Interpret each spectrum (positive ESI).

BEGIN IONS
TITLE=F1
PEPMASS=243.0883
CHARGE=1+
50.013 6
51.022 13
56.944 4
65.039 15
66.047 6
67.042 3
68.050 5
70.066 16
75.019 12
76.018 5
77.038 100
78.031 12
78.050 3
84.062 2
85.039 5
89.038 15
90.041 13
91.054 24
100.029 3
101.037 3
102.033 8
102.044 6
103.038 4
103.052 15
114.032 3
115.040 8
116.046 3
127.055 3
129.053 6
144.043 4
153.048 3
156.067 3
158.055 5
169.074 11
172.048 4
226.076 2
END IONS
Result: [M+H]+ of C12H10N4O2: lumichrome, Cc1cc2nc3[nH]c(=O)[nH]c(=O)c3nc2cc1C. Likely class: Pteridines and derivatives. (p = 0.92). RT = 79 s.
Possible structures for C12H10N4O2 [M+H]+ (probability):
- 0.92 lumichrome, Cc1cc2nc3[nH]c(=O)[nH]c(=O)c3nc2cc1C
- 0.08 something else
Annotated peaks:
- 51.022 C4H3+
- 65.039 C5H5+
- 68.050 C4H6N+
- 77.038 C6H5+ phenyl
- 85.039 C3H5N2O+
- 89.038 C7H5+
- 91.054 C7H7+
- 102.033 C7H4N+
- 169.074 C11H9N2+

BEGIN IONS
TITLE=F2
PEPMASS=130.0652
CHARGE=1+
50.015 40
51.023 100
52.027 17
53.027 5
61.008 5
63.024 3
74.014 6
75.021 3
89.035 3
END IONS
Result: Level 2: Quinoline | C9H7N | [M+H]+ | c1ccc2ncccc2c1. (Quinolines and derivatives). RT = 79 s.
Annotated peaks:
- 51.023 C4H3+
- 63.024 C5H3+

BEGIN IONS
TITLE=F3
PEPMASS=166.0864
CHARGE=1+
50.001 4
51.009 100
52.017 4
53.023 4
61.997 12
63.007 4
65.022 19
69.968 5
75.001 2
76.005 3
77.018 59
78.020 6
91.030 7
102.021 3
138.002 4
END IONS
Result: Ion C9H12NO2+, likely [M+H]+ of C9H11NO2; structure open. (p = 0.91). RT = 89 s.
Possible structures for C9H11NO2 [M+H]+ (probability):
- 0.17 4-(Dimethylamino)benzoic acid, CN(C)c1ccc(C(=O)O)cc1
- 0.11 Phenylalanine, NC(Cc1ccccc1)C(=O)O
- 0.03 Methyl 2-(methylamino)benzoate, CNc1ccccc1C(=O)OC
- 0.69 something else
Annotated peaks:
- 52.017 C3H2N+

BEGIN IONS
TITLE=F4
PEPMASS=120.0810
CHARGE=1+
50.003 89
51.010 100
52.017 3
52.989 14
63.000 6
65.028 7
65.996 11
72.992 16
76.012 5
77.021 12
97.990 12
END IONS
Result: Ion formula C8H10N+; adduct and structure open. (p = 0.99). RT = 88 s.
Annotated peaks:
- 50.003 C3N+

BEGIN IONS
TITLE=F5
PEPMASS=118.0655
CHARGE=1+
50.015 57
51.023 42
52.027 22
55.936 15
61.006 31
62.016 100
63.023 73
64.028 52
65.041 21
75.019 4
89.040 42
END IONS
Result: Ion formula C8H8N+; adduct and structure open. Likely class: Indoles and derivatives. (p = 1.00). RT = 84 s.
Annotated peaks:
- 51.023 C4H3+
- 63.023 C5H3+
- 89.040 C7H5+

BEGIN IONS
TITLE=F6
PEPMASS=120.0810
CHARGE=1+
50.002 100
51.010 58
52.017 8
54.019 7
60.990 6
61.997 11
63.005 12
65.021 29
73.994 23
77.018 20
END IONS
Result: Ion formula C8H10N+; adduct and structure open. (p = 0.99). RT = 89 s.
Annotated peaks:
- 50.002 C3N+
- 52.017 C3H2N+

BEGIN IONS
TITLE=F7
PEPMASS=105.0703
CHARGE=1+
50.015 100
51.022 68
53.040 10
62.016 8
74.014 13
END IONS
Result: Ion formula C8H9+; adduct and structure open. (p = 1.00). RT = 86 s.
Annotated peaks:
- 51.022 C4H3+
- 53.040 C4H5+

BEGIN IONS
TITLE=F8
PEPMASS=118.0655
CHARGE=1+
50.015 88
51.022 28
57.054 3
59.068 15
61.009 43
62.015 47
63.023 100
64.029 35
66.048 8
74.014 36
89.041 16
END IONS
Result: Ion formula C8H8N+; adduct and structure open. Likely class: Indoles and derivatives. (p = 1.00). RT = 84 s.
Annotated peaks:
- 51.022 C4H3+
- 63.023 C5H3+

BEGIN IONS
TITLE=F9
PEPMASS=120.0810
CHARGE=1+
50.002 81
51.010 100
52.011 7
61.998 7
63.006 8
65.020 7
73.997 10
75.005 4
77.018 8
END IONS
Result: Ion formula C8H10N+; adduct and structure open. (p = 0.99). RT = 80 s.
Annotated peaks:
- 50.002 C3N+

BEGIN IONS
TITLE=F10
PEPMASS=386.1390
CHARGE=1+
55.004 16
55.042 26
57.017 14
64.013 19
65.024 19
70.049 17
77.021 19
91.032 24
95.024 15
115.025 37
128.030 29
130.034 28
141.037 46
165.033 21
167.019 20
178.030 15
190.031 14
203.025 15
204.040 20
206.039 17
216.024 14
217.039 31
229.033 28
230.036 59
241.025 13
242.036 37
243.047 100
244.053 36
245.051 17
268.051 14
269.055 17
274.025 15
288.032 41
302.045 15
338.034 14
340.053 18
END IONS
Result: Not annotated. RT = 82 s

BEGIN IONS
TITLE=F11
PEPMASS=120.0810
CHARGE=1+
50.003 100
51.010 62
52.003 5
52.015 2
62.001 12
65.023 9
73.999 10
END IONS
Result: Ion formula C8H10N+; adduct and structure open. (p = 0.99). RT = 82 s.
Annotated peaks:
- 50.003 C3N+
- 62.001 C4N+

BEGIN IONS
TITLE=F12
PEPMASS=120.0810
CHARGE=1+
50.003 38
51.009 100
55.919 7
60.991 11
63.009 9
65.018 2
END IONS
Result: Ion formula C8H10N+; adduct and structure open. (p = 0.99). RT = 81 s.
Annotated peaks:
- 50.003 C3N+

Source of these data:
Species: Antarctic bacteria
Mass spectrometer: Agilent QTOF
This injection: medium: M2
Title: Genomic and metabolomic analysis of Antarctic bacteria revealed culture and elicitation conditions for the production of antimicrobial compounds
Tags: Metabolome, Antarctic, Bacteria
MassIVE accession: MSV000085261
